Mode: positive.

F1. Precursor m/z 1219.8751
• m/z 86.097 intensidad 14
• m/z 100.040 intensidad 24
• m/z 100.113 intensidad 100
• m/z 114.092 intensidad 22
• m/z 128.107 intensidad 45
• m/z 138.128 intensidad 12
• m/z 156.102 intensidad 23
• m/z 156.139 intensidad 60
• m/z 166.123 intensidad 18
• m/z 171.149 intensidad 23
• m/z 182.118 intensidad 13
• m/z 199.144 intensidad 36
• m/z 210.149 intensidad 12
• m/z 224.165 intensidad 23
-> Ion C62H115N12O12+, likely [M+NH4]+ of C62H111N11O12; structure open. (p = 1.00). RT = 661 s.
Candidates for C62H111N11O12 [M+NH4]+, with the chance of each: CC=CCC(C)C(O)C1C(=O)NC(CC)C(=O)N(C)CC(=O)N(C)C(CC(C)C)C(=O)NC(C(C)C)C(=O)N(C)C(CC(C)C)C(=O)NC(C)C(=O)N(C)CC(=O)N(C)C(CC(C)C)C(=O)N(C)C(CC(C)C)C(=O)N(C)C(C(C)C)C(=O)N1C, p=7%; CC=CCC(C)C(O)C1C(=O)NC(CC)C(=O)N(C)CC(=O)N(C)C(CC(C)C)C(=O)NC(C(C)C)C(=O)N(C)C(CC(C)C)C(=O)NC(C)C(=O)NC(C)C(=O)N(C)C(C(C)CC)C(=O)N(C)C(CC(C)C)C(=O)N(C)C(C(C)C)C(=O)N1C, p=6%; CC=CCC(C)C(O)C1C(=O)NC(CC)C(=O)N(C)CC(=O)N(C)C(C(C)CC)C(=O)NC(C(C)C)C(=O)N(C)C(CC(C)C)C(=O)NC(C)C(=O)NC(C)C(=O)N(C)C(CC(C)C)C(=O)N(C)C(CC(C)C)C(=O)N(C)C(C(C)C)C(=O)N1C, p=5%; CC=CCC(C)C(O)C1C(=O)NC(CC)C(=O)N(C)CC(=O)N(C)C(C(C)C)C(=O)NC(CC(C)C)C(=O)N(C)C(CC(C)C)C(=O)NC(C)C(=O)NC(C)C(=O)N(C)C(CC(C)C)C(=O)N(C)C(CC(C)C)C(=O)N(C)C(C(C)C)C(=O)N1C, p=4%; something else, p=78%
Peak formulas, by exact mass: 224.165 C13H22NO2+; 210.149 C12H20NO2+; 199.144 C10H19N2O2+; 182.118 C10H16NO2+; 171.149 C9H19N2O+; 166.123 C10H16NO+; 156.139 C9H18NO+; 156.102 C8H14NO2+; 138.128 C9H16N+; 128.107 C7H14NO+; 114.092 C6H12NO+; 100.113 C6H14N+; 100.040 C4H6NO2+; 86.097 C5H12N+

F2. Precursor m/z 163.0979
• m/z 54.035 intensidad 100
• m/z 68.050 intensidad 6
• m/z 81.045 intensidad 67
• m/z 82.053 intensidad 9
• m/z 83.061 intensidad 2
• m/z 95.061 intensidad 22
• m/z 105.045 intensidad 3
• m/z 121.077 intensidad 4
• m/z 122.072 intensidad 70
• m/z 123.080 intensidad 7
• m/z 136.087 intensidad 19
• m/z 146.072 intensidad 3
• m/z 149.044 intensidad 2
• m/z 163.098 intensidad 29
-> Composition C8H11N4+; not identified further. (p = 1.00). RT = 665 s.
Peak formulas, by exact mass: 163.098 C8H11N4+ precursor; 136.087 C7H10N3+ loss of HCN; 122.072 C6H8N3+ loss of C2H3N; 95.061 C5H7N2+ loss of C3H4N2; 81.045 C4H5N2+ loss of C4H6N2; 68.050 C4H6N+ loss of C4H5N3; 54.035 C3H4N+

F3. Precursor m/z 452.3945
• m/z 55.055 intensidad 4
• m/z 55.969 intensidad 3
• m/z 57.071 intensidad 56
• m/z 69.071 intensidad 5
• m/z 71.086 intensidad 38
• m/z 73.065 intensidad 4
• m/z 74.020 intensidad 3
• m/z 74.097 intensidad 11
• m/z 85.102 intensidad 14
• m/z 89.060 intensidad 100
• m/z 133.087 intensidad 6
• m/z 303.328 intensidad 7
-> Ion C24H54NO6+, likely [M+NH4]+ of C24H50O6; structure open. (p = 0.95). RT = 657 s.
Candidates for C24H50O6 [M+NH4]+, with the chance of each: CCCCCCCCCCCCCCOCCOCCOCCOCCOCCO, p=46%; something else, p=54%
Peak formulas, by exact mass: 85.102 C6H13+; 71.086 C5H11+; 69.071 C5H9+; 57.071 C4H9+; 55.055 C4H7+

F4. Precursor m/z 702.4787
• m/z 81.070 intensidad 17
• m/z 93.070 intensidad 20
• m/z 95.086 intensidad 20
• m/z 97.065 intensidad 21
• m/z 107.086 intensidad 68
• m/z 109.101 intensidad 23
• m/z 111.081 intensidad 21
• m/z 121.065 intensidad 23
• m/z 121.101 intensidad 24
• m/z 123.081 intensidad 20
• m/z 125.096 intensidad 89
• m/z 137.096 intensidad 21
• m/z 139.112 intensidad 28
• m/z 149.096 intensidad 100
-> Ion C37H68NO11+, likely [M+NH4]+ of C37H64O11; structure open. Likely class: Fatty Acyls. (p = 1.00). RT = 658 s.
Candidates for C37H64O11 [M+NH4]+, with the chance of each: CCC1(C2OC(C3OC(O)(CO)C(C)CC3C)CC2C)CCC(C2(C)CCC3(CC(O)C(C)C(C(C)C(OC)C(C)C(=O)OC)O3)O2)O1, p=8%; CCC1(C2OC(C3OC(CO)(OC)C(C)CC3C)CC2C)CCC(C2(C)CCC3(CC(O)C(C)C(C(C)C(OC)C(C)C(=O)O)O3)O2)O1, p=5%; CCC1(C2CCC(CC)(C3OC(C4OC(O)(CO)C(C)CC4C)CC3C)O2)CCC2(CC(O)C(C)C(C(C)C(OC)C(C)C(=O)O)O2)O1, p=5%; Kijimicin, CCC(O)C1(C)CC(C)C(O)(C2CC(C)C(C3(C)CCC(C4CCC5(O4)OC(C(C)C(OC)C(C)C(=O)O)C(C)C(OC)C5C)O3)O2)O1, p=4%; something else, p=78%
Peak formulas, by exact mass: 149.096 C10H13O+; 139.112 C9H15O+; 137.096 C9H13O+; 125.096 C8H13O+; 123.081 C8H11O+; 121.101 C9H13+; 121.065 C8H9O+; 111.081 C7H11O+; 109.101 C8H13+; 107.086 C8H11+; 97.065 C6H9O+; 95.086 C7H11+; 93.070 C7H9+; 81.070 C6H9+

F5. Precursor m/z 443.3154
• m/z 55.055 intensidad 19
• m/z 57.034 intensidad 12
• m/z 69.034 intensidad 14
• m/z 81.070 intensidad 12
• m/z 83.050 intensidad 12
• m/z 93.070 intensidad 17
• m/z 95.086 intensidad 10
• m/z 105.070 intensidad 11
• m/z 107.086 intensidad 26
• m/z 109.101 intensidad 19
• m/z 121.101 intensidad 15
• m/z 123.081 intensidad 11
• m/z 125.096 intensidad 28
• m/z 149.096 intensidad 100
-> Composition C28H43O4+; not identified further. (p = 0.92). RT = 689 s.
Peak formulas, by exact mass: 149.096 C10H13O+; 125.096 C8H13O+; 123.081 C8H11O+; 121.101 C9H13+; 109.101 C8H13+; 107.086 C8H11+; 105.070 C8H9+; 95.086 C7H11+; 93.070 C7H9+; 83.050 C5H7O+; 81.070 C6H9+; 69.034 C4H5O+; 57.034 C3H5O+; 55.055 C4H7+

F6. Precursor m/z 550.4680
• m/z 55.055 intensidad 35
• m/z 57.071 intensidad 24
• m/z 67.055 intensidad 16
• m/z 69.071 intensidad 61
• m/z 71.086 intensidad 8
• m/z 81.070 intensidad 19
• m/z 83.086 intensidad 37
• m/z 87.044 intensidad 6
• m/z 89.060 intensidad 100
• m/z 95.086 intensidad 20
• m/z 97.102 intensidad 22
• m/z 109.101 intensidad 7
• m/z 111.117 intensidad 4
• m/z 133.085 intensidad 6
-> Composition C30H64NO7+; not identified further. Likely class: Organooxygen compounds. (p = 0.95). RT = 684 s.
Peak formulas, by exact mass: 111.117 C8H15+; 109.101 C8H13+; 97.102 C7H13+; 95.086 C7H11+; 87.044 C4H7O2+; 83.086 C6H11+; 81.070 C6H9+; 71.086 C5H11+; 69.071 C5H9+; 67.055 C5H7+; 57.071 C4H9+; 55.055 C4H7+

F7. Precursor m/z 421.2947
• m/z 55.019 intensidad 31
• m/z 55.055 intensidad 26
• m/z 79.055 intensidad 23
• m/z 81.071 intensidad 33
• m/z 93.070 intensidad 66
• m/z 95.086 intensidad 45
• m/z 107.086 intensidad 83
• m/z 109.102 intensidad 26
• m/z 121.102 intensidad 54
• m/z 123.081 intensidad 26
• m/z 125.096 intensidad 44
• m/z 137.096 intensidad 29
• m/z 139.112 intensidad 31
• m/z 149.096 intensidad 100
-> Best ion formula, uncertain: C25H41O5+. (p = 0.76). RT = 687 s.
Peak formulas, by exact mass: 149.096 C10H13O+; 139.112 C9H15O+; 137.096 C9H13O+; 125.096 C8H13O+; 123.081 C8H11O+; 121.102 C9H13+; 109.102 C8H13+; 107.086 C8H11+; 95.086 C7H11+; 93.070 C7H9+; 81.071 C6H9+; 79.055 C6H7+; 55.055 C4H7+; 55.019 C3H3O+

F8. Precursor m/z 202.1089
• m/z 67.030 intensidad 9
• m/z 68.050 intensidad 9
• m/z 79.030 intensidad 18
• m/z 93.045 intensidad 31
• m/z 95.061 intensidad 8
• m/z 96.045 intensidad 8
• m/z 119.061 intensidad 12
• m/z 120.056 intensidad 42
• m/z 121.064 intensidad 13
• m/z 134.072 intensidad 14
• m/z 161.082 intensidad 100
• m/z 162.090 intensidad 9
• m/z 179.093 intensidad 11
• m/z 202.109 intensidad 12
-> Composition C10H12N5+; not identified further. (p = 1.00). RT = 675 s.
Peak formulas, by exact mass: 202.109 C10H12N5+ precursor; 161.082 C8H9N4+ loss of C2H3N; 134.072 C7H8N3+ loss of C3H4N2; 121.064 C6H7N3+•; 120.056 C6H6N3+ loss of C4H6N2; 119.061 C7H7N2+ loss of C3H5N3; 95.061 C5H7N2+; 93.045 C5H5N2+; 79.030 C4H3N2+; 68.050 C4H6N+; 67.030 C3H3N2+

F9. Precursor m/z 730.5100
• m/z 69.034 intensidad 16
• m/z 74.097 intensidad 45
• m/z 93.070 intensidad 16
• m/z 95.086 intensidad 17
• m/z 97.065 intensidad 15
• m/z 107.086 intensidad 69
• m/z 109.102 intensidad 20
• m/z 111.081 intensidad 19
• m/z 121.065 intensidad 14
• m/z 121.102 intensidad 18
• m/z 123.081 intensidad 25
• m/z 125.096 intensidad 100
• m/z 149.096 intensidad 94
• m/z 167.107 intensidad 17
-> Composition C39H72NO11+; not identified further. (p = 0.93). RT = 664 s.
Peak formulas, by exact mass: 167.107 C10H15O2+; 149.096 C10H13O+; 125.096 C8H13O+; 123.081 C8H11O+; 121.102 C9H13+; 121.065 C8H9O+; 111.081 C7H11O+; 109.102 C8H13+; 107.086 C8H11+; 97.065 C6H9O+; 95.086 C7H11+; 93.070 C7H9+; 69.034 C4H5O+

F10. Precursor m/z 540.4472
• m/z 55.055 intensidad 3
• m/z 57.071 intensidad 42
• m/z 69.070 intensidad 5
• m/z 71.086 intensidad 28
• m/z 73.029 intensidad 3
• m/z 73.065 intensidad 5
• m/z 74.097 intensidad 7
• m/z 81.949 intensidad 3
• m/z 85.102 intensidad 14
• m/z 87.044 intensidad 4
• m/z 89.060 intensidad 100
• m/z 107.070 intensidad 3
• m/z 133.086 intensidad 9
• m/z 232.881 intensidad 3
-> Ion C28H62NO8+, likely [M+NH4]+ of C28H58O8; structure open. (p = 0.95). RT = 655 s.
Candidates for C28H58O8 [M+NH4]+, with the chance of each: CCCCCCCCCCCCCCOCCOCCOCCOCCOCCOCCOCCO, p=48%; something else, p=52%
Peak formulas, by exact mass: 87.044 C4H7O2+; 85.102 C6H13+; 73.065 C4H9O+; 71.086 C5H11+; 69.070 C5H9+; 57.071 C4H9+

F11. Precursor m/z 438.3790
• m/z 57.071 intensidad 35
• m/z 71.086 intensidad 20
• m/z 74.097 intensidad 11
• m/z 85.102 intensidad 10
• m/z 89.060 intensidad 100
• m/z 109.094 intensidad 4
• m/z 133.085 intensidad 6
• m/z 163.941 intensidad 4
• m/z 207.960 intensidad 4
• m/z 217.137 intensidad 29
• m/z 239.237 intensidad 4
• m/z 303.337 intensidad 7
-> Ion C23H52NO6+, likely [M+NH4]+ of C23H48O6; structure open. (p = 0.92). RT = 645 s.
Candidates for C23H48O6 [M+NH4]+, with the chance of each: 2-[2-[2-[2-(2-tridecoxyethoxy)ethoxy]ethoxy]ethoxy]ethanol, CCCCCCCCCCCCCOCCOCCOCCOCCOCCO, p=28%; something else, p=72%
Peak formulas, by exact mass: 239.237 C16H31O+; 85.102 C6H13+; 71.086 C5H11+; 57.071 C4H9+

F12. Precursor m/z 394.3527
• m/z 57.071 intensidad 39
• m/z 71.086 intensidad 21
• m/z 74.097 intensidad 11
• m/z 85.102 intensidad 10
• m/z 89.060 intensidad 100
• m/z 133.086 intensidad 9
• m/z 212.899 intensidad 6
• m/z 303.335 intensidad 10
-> Ion C21H48NO5+, likely [M+NH4]+ of C21H44O5; structure open. Likely class: Organooxygen compounds. (p = 0.94). RT = 646 s.
Candidates for C21H44O5 [M+NH4]+, with the chance of each: 2-[2-[2-(2-tridecoxyethoxy)ethoxy]ethoxy]ethanol, CCCCCCCCCCCCCOCCOCCOCCOCCO, p=48%; something else, p=52%
Peak formulas, by exact mass: 85.102 C6H13+; 71.086 C5H11+; 57.071 C4H9+

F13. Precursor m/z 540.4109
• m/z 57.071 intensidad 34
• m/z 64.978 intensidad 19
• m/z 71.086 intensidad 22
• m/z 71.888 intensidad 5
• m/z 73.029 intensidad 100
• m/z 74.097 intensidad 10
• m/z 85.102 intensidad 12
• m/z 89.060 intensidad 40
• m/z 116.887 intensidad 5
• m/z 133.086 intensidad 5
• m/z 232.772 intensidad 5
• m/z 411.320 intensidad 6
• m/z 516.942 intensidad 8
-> Ion C27H58NO9+, likely [M+NH4]+ of C27H54O9; structure open. (p = 0.95). RT = 645 s.
Candidates for C27H54O9 [M+NH4]+, with the chance of each: CCCCCCCCCCCCOCCOCCOCCOCCOCCOCCOCCOC=O (in silico), p=18%; something else, p=82%
Peak formulas, by exact mass: 133.086 C6H13O3+; 89.060 C4H9O2+; 85.102 C6H13+; 73.029 C3H5O2+; 71.086 C5H11+; 57.071 C4H9+

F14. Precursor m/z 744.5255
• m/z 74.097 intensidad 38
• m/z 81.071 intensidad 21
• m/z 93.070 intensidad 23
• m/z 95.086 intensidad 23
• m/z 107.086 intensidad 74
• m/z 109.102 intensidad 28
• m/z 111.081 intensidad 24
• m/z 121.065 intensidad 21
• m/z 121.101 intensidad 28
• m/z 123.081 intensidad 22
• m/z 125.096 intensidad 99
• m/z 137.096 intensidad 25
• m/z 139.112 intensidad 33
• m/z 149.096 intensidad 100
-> Composition C40H74NO11+; not identified further. (p = 0.97). RT = 690 s.
Peak formulas, by exact mass: 149.096 C10H13O+; 139.112 C9H15O+; 137.096 C9H13O+; 125.096 C8H13O+; 123.081 C8H11O+; 121.101 C9H13+; 121.065 C8H9O+; 111.081 C7H11O+; 109.102 C8H13+; 107.086 C8H11+; 95.086 C7H11+; 93.070 C7H9+; 81.071 C6H9+

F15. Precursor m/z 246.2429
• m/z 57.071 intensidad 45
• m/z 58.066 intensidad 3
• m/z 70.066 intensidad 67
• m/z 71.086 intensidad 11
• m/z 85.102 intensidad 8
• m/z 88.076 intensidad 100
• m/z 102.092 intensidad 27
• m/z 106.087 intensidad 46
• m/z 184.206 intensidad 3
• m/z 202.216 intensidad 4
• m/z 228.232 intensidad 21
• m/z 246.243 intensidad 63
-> Composition C14H32NO2+; not identified further. (p = 1.00). RT = 836 s.
Peak formulas, by exact mass: 246.243 C14H32NO2+ precursor; 228.232 C14H30NO+ loss of H2O; 202.216 C12H28NO+ loss of C2H4O; 85.102 C6H13+; 71.086 C5H11+; 57.071 C4H9+

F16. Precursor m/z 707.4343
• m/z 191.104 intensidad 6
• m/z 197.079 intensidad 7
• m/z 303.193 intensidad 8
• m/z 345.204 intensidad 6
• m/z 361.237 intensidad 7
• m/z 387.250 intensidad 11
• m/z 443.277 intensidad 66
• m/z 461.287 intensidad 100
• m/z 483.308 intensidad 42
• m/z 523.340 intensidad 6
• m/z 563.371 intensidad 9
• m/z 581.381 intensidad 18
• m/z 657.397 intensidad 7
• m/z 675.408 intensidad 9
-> Ion C37H64NaO11+, likely [M+Na]+ of C37H64O11; structure open. (p = 0.99). RT = 651 s.
Candidates for C37H64O11 [M+Na]+, with the chance of each: CCC1(C2OC(C3OC(CO)(OC)C(C)CC3C)CC2C)CCC(C2(C)CCC3(CC(O)C(C)C(C(C)C(OC)C(C)C(=O)O)O3)O2)O1, p=8%; CCC1(C2OC(C3OC(O)(CO)C(C)CC3C)CC2C)CCC(C2(C)CCC3(CC(O)C(C)C(C(C)C(OC)C(C)C(=O)OC)O3)O2)O1, p=7%; something else, p=85%
Peak formulas, by exact mass: 675.408 C36H60NaO10+ loss of CH4O; 483.308 C28H44NaO5+; 461.287 C25H42NaO6+; 443.277 C25H40NaO5+; 387.250 C22H36NaO4+; 345.204 C19H30NaO4+; 303.193 C17H28NaO3+; 197.079 C8H14NaO4+; 191.104 C10H16NaO2+

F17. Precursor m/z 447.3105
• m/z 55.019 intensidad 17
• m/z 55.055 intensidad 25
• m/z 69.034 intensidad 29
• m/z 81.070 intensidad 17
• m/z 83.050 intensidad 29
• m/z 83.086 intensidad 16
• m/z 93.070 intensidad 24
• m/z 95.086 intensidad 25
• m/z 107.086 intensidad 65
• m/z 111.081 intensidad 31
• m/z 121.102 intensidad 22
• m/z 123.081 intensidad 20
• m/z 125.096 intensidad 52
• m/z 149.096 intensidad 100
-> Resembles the [M+H-H2O]+ spectrum of Cucurbitacin IIb (CC(C)(O)CCC(=O)C(C)(O)C1C(O)CC2(C)C3CC=C4C(CC(O)C(O)C4(C)C)C3(C)C(=O)CC12C, m/z 503.3367); the precursor differs by -C3H4O. Ion formula C27H43O5+. The link is tentative. RT = 663 s.
Peak formulas, by exact mass: 149.096 C10H13O+; 125.096 C8H13O+; 123.081 C8H11O+; 121.102 C9H13+; 107.086 C8H11+; 95.086 C7H11+; 93.070 C7H9+; 83.086 C6H11+; 83.050 C5H7O+; 81.070 C6H9+; 69.034 C4H5O+; 55.055 C4H7+; 55.019 C3H3O+

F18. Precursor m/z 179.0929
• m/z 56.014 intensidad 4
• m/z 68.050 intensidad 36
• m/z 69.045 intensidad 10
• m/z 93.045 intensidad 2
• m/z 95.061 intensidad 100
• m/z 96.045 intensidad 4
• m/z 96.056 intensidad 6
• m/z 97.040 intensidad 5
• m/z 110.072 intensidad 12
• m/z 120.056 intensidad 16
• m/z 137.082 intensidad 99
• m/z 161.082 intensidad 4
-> Composition C8H11N4O+; not identified further. (p = 1.00). RT = 844 s.
Peak formulas, by exact mass: 161.082 C8H9N4+ loss of H2O; 137.082 C6H9N4+ loss of C2H2O; 120.056 C6H6N3+ loss of C2H5NO; 110.072 C5H8N3+ loss of C3H3NO; 97.040 C4H5N2O+ loss of C4H6N2; 96.056 C4H6N3+ loss of C4H5NO; 95.061 C5H7N2+ loss of C3H4N2O; 69.045 C3H5N2+; 68.050 C4H6N+

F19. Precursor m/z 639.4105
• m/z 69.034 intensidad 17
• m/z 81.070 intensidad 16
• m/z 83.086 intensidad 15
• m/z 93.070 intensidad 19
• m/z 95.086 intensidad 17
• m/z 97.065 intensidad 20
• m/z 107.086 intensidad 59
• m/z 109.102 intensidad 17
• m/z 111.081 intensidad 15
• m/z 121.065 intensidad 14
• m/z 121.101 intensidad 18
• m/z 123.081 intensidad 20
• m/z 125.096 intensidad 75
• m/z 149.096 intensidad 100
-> Composition C35H59O10+; not identified further. (p = 0.98). RT = 661 s.
Peak formulas, by exact mass: 149.096 C10H13O+; 125.096 C8H13O+; 123.081 C8H11O+; 121.101 C9H13+; 121.065 C8H9O+; 111.081 C7H11O+; 109.102 C8H13+; 107.086 C8H11+; 97.065 C6H9O+; 95.086 C7H11+; 93.070 C7H9+; 83.086 C6H11+; 81.070 C6H9+; 69.034 C4H5O+

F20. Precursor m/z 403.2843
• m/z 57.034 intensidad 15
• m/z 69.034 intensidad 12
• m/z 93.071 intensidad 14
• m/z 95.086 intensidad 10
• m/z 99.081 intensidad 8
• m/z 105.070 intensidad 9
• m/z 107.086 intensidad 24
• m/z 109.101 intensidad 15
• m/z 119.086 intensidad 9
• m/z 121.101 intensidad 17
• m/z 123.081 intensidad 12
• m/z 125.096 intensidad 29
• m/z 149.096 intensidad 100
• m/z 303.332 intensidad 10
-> Composition C25H39O4+; not identified further. (p = 0.94). RT = 690 s.
Peak formulas, by exact mass: 149.096 C10H13O+; 125.096 C8H13O+; 123.081 C8H11O+; 121.101 C9H13+; 119.086 C9H11+; 109.101 C8H13+; 107.086 C8H11+; 105.070 C8H9+; 99.081 C6H11O+; 95.086 C7H11+; 93.071 C7H9+; 69.034 C4H5O+; 57.034 C3H5O+

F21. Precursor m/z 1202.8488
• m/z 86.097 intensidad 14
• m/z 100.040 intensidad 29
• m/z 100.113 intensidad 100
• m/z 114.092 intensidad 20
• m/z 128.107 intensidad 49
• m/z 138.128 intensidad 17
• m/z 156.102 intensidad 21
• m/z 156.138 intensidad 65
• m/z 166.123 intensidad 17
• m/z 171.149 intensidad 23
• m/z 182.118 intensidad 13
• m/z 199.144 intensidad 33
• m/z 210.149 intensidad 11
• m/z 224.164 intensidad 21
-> Composition C62H112N11O12+; not identified further. (p = 1.00). RT = 661 s.
Peak formulas, by exact mass: 224.164 C13H22NO2+; 210.149 C12H20NO2+; 199.144 C10H19N2O2+; 182.118 C10H16NO2+; 171.149 C9H19N2O+; 166.123 C10H16NO+; 156.138 C9H18NO+; 156.102 C8H14NO2+; 138.128 C9H16N+; 128.107 C7H14NO+; 114.092 C6H12NO+; 100.113 C6H14N+; 100.040 C4H6NO2+; 86.097 C5H12N+

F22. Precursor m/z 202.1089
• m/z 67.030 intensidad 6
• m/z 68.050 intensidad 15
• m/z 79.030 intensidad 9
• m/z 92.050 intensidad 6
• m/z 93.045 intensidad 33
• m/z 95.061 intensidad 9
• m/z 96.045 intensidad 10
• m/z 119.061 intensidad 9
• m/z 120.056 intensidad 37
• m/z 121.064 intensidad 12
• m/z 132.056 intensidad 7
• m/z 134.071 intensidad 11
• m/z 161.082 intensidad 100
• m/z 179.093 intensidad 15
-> Composition C10H12N5+; not identified further. (p = 1.00). RT = 850 s.
Peak formulas, by exact mass: 161.082 C8H9N4+ loss of C2H3N; 134.071 C7H8N3+ loss of C3H4N2; 132.056 C7H6N3+ loss of C3H6N2; 121.064 C6H7N3+•; 120.056 C6H6N3+ loss of C4H6N2; 119.061 C7H7N2+ loss of C3H5N3; 95.061 C5H7N2+; 93.045 C5H5N2+; 92.050 C6H6N+; 79.030 C4H3N2+; 68.050 C4H6N+; 67.030 C3H3N2+

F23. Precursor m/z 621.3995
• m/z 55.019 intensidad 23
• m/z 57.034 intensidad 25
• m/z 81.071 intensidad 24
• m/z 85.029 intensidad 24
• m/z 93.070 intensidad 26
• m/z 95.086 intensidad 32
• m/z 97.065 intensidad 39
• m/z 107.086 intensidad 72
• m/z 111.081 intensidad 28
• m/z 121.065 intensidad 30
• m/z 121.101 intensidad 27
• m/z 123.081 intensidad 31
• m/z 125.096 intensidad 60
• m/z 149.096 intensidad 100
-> Composition C35H57O9+; not identified further. (p = 1.00). RT = 664 s.
Peak formulas, by exact mass: 149.096 C10H13O+; 125.096 C8H13O+; 123.081 C8H11O+; 121.101 C9H13+; 121.065 C8H9O+; 111.081 C7H11O+; 107.086 C8H11+; 97.065 C6H9O+; 95.086 C7H11+; 93.070 C7H9+; 85.029 C4H5O2+; 81.071 C6H9+; 57.034 C3H5O+; 55.019 C3H3O+

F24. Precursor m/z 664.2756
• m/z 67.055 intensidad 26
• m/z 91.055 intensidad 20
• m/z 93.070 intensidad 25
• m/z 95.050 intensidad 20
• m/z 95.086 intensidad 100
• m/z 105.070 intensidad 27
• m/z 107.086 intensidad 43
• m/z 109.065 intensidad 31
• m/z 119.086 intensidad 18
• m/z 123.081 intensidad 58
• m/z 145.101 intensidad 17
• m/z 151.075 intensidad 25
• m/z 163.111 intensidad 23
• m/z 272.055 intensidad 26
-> Composition C36H42NO11+; not identified further. (p = 0.93). RT = 672 s.
Peak formulas, by exact mass: 163.111 C11H15O+; 151.075 C9H11O2+; 145.101 C11H13+; 123.081 C8H11O+; 119.086 C9H11+; 109.065 C7H9O+; 107.086 C8H11+; 105.070 C8H9+; 95.086 C7H11+; 95.050 C6H7O+; 93.070 C7H9+; 91.055 C7H7+; 67.055 C5H7+

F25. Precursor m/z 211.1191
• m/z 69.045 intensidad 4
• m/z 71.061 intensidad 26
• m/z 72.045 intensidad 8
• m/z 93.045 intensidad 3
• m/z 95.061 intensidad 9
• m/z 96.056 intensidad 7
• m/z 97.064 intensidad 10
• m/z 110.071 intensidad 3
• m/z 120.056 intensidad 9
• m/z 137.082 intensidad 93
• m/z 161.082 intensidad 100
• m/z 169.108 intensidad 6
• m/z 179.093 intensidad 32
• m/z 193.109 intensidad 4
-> Composition C9H15N4O2+; not identified further. (p = 0.97). RT = 844 s.
Peak formulas, by exact mass: 179.093 C8H11N4O+ loss of CH4O; 169.108 C7H13N4O+ loss of C2H2O; 161.082 C8H9N4+ loss of CH6O2; 137.082 C6H9N4+ loss of C3H6O2; 120.056 C6H6N3+ loss of C3H9NO2; 96.056 C4H6N3+; 95.061 C5H7N2+; 72.045 C3H6NO+; 71.061 C3H7N2+

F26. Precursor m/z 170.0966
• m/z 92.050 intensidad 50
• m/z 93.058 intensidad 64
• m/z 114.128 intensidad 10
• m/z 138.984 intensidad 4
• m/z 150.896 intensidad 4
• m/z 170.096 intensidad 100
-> Composition C12H12N+; not identified further. Likely class: Benzene and substituted derivatives. (p = 1.00). RT = 699 s.
Peak formulas, by exact mass: 170.096 C12H12N+ precursor; 93.058 C6H7N+•; 92.050 C6H6N+ loss of C6H6

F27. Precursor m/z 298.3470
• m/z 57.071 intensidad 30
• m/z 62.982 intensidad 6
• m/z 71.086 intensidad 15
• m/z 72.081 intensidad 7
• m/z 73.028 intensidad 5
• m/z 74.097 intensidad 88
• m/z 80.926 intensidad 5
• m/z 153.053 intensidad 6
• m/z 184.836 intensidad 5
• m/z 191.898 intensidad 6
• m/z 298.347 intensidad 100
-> Composition C20H44N+; not identified further. (p = 1.00). RT = 710 s.
Peak formulas, by exact mass: 298.347 C20H44N+ precursor; 74.097 C4H12N+; 72.081 C4H10N+; 71.086 C5H11+; 57.071 C4H9+

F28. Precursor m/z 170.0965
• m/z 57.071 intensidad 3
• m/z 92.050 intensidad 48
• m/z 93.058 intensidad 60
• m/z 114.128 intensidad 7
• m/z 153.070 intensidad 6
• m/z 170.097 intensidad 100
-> Composition C12H12N+; not identified further. (p = 1.00). RT = 728 s.
Peak formulas, by exact mass: 170.097 C12H12N+ precursor; 153.070 C12H9+ loss of NH3; 93.058 C6H7N+•; 92.050 C6H6N+ loss of C6H6

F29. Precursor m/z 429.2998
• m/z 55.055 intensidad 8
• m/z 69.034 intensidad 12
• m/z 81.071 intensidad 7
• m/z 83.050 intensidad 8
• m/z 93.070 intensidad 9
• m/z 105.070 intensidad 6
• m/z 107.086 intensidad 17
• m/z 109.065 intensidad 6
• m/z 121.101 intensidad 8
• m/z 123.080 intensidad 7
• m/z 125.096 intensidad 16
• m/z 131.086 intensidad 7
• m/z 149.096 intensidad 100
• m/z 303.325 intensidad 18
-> Composition C27H41O4+; not identified further. (p = 0.99). RT = 663 s.
Peak formulas, by exact mass: 149.096 C10H13O+; 131.086 C10H11+; 125.096 C8H13O+; 123.080 C8H11O+; 121.101 C9H13+; 109.065 C7H9O+; 107.086 C8H11+; 105.070 C8H9+; 93.070 C7H9+; 83.050 C5H7O+; 81.071 C6H9+; 69.034 C4H5O+; 55.055 C4H7+

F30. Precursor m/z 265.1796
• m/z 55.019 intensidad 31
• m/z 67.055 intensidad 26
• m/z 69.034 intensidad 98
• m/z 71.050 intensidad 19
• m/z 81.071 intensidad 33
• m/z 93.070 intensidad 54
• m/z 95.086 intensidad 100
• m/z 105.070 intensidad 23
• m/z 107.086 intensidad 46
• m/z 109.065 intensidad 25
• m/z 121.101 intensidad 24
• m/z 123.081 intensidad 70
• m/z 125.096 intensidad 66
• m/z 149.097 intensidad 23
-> Composition C16H25O3+; not identified further. (p = 0.97). RT = 662 s.
Peak formulas, by exact mass: 149.097 C10H13O+; 125.096 C8H13O+; 123.081 C8H11O+; 121.101 C9H13+; 109.065 C7H9O+; 107.086 C8H11+; 105.070 C8H9+; 95.086 C7H11+; 93.070 C7H9+; 81.071 C6H9+; 71.050 C4H7O+; 69.034 C4H5O+; 67.055 C5H7+; 55.019 C3H3O+

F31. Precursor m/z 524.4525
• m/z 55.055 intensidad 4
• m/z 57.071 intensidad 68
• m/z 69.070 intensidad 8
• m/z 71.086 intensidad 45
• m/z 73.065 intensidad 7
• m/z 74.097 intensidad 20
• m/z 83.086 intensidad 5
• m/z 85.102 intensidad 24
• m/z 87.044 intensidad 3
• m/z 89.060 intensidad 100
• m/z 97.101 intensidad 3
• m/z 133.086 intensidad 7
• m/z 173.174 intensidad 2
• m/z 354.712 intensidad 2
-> Composition C28H62NO7+; not identified further. (p = 0.99). RT = 682 s.
Peak formulas, by exact mass: 85.102 C6H13+; 83.086 C6H11+; 73.065 C4H9O+; 71.086 C5H11+; 69.070 C5H9+; 57.071 C4H9+; 55.055 C4H7+

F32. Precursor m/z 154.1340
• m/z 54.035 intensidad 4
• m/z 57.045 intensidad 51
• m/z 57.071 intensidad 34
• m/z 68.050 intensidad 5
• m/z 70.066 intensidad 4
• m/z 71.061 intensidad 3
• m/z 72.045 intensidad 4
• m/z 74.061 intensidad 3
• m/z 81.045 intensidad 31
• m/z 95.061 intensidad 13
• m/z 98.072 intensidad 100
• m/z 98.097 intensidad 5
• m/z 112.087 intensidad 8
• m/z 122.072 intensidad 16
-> Ion C8H16N3+, likely [M+H]+ of C8H15N3; structure open. (p = 0.93). RT = 678 s.
Peak formulas, by exact mass: 112.087 C5H10N3+ loss of C3H6; 98.097 C6H12N+ loss of C2H4N2; 98.072 C4H8N3+ loss of C4H8; 95.061 C5H7N2+ loss of C3H9N; 81.045 C4H5N2+ loss of C4H11N; 68.050 C4H6N+ loss of C4H10N2; 57.071 C4H9+ loss of C4H7N3; 57.045 C2H5N2+ loss of C6H11N; 54.035 C3H4N+

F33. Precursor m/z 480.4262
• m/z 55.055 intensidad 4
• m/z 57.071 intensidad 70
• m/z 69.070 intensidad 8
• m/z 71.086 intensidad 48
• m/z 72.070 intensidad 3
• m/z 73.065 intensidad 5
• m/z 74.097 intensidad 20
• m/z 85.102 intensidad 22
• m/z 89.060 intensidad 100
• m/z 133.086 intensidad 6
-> Composition C26H58NO6+; not identified further. (p = 0.98). RT = 682 s.
Peak formulas, by exact mass: 85.102 C6H13+; 73.065 C4H9O+; 71.086 C5H11+; 69.070 C5H9+; 57.071 C4H9+; 55.055 C4H7+

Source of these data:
Acquired on: Q Exactive HF
Preparation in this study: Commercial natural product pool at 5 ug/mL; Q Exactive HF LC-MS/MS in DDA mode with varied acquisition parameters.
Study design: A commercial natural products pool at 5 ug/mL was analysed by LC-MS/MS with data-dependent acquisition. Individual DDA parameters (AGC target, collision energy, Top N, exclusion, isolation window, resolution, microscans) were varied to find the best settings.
Dose: 5 ug/mL
Material: commercial natural products pool
Method: DDA, NCE 50
Study: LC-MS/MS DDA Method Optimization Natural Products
Keywords: Natural compounds, Parameters, DDA
MassIVE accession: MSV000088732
